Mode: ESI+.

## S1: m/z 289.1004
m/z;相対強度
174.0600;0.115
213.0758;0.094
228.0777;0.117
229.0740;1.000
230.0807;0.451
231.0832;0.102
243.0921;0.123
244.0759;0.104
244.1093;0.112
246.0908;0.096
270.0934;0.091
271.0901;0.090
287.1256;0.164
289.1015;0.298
Ion C15H14FN2O3+; neutral C15H13FN2O3, RDBE 10; structure open. RT = 2.9 min.
Fragment ions: 289.1015 C15H14FN2O3+ precursor; 246.0908 C14H13FNO2+ (loss of HNCO); 244.0759 C14H11FNO2+ (loss of CH3NO); 243.0921 C14H12FN2O+ (loss of CH2O2); 230.0807 C13H12NO3+ (loss of C2H2FN); 229.0740 C13H11NO3+•; 228.0777 C14H12O3+•; 174.0600 C10H7FN2+•

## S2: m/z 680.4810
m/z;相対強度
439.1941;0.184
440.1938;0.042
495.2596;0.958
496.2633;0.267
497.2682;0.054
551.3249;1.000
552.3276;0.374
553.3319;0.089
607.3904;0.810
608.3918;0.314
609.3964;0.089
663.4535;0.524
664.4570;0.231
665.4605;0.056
Composition C42H67NO4P+; not identified further. RT = 8.3 min.
Fragment ions: 663.4535 C42H64O4P+ (loss of NH3); 607.3904 C38H56O4P+ (loss of C4H11N); 551.3249 C34H48O4P+

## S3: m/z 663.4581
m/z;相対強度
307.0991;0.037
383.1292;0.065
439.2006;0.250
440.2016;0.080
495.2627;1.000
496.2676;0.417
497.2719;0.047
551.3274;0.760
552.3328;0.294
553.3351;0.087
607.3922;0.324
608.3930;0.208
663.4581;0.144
Neutral formula C42H63O4P ([M+H]+); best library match Tris(2,4-di-tert-butylphenyl)phosphate, SMILES CC(C)(C)c1ccc(OP(=O)(Oc2ccc(C(C)(C)C)cc2C(C)(C)C)Oc2ccc(C(C)(C)C)cc2C(C)(C)C)c(C(C)(C)C)c1. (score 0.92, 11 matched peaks). RT = 8.4 min.
Fragment ions: 663.4581 C42H64O4P+ precursor; 607.3922 C38H56O4P+ (loss of C4H8); 551.3274 C34H48O4P+; 495.2627 C30H40O4P+; 439.2006 C26H32O4P+

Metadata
Sample origin: Paenibacillus peoriae
Acquired on: impact HD
Extract: 50% methanol in water
Material: ground coffee culture extract
Time: day 2
Title: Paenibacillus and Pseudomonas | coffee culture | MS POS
